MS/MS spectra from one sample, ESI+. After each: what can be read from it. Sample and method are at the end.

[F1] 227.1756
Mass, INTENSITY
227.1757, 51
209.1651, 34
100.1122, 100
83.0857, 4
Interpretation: Composition C12H23N2O2+; not identified further. RT 13.4 min.
Peak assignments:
227.1757 precursor
209.1651 C12H21N2O+ (H2O lost)
100.1122 C6H14N+
83.0857 C6H11+

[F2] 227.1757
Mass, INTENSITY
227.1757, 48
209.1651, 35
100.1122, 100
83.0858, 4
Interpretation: Composition C12H23N2O2+; not identified further. RT 13.2 min.
Peak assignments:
227.1757 precursor
209.1651 C12H21N2O+ (H2O lost)
100.1122 C6H14N+

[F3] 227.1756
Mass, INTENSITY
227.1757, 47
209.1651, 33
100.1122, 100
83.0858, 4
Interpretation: Composition C12H23N2O2+; not identified further. RT 13.6 min.
Peak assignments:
227.1757 precursor
209.1651 C12H21N2O+ (H2O lost)
100.1122 C6H14N+
83.0858 C6H11+

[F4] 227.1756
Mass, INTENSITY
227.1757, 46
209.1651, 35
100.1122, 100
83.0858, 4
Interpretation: Composition C12H23N2O2+; not identified further. RT 13.7 min.
Peak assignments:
227.1757 precursor
209.1651 C12H21N2O+ (H2O lost)
100.1122 C6H14N+
83.0858 C6H11+

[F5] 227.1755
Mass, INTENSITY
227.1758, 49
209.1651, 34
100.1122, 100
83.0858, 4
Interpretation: Composition C12H23N2O2+; not identified further. RT 14.0 min.
Peak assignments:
227.1758 precursor
209.1651 C12H21N2O+ (H2O lost)
100.1122 C6H14N+
83.0858 C6H11+

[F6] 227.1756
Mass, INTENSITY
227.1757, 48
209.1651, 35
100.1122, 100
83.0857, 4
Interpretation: Composition C12H23N2O2+; not identified further. RT 13.8 min.
Peak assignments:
227.1757 precursor
209.1651 C12H21N2O+ (H2O lost)
100.1122 C6H14N+
83.0857 C6H11+

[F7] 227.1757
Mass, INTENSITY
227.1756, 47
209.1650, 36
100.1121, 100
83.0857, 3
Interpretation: Composition C12H23N2O2+; not identified further. RT 13.2 min.
Peak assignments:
227.1756 precursor
209.1650 C12H21N2O+ (H2O lost)
100.1121 C6H14N+

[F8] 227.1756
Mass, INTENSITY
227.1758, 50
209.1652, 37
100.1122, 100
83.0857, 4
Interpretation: Composition C12H23N2O2+; not identified further. RT 13.5 min.
Peak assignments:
227.1758 precursor
209.1652 C12H21N2O+ (H2O lost)
100.1122 C6H14N+
83.0857 C6H11+

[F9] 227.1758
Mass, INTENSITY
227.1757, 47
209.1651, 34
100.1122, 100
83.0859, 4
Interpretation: Composition C12H23N2O2+; not identified further. RT 13.1 min.
Peak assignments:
227.1757 precursor
209.1651 C12H21N2O+ (H2O lost)
100.1122 C6H14N+
83.0859 C6H11+

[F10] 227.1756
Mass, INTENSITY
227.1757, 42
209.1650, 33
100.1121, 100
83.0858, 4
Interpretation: Composition C12H23N2O2+; not identified further. RT 13.3 min.
Peak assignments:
227.1757 precursor
209.1650 C12H21N2O+ (H2O lost)
100.1121 C6H14N+

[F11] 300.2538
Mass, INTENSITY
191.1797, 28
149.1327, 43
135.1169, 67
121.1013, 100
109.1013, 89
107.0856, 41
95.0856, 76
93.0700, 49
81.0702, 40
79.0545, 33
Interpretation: Ion C17H34NO3+, likely [M+NH4]+ of C17H30O3; structure open. RT 13.1 min.
Peak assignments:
191.1797 C14H23+
149.1327 C11H17+
135.1169 C10H15+
121.1013 C9H13+
109.1013 C8H13+
107.0856 C8H11+
95.0856 C7H11+
93.0700 C7H9+
81.0702 C6H9+
79.0545 C6H7+

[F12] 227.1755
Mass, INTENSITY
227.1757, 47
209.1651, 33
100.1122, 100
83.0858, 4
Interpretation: Composition C12H23N2O2+; not identified further. RT 13.9 min.
Peak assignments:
227.1757 precursor
209.1651 C12H21N2O+ (H2O lost)
100.1122 C6H14N+
83.0858 C6H11+

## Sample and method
Source given for the study: Ocean Environmental Samples
Acquired on: Q Exactive
This injection: method: Q Exactive
Study: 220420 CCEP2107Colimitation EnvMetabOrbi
Keywords: Ocean
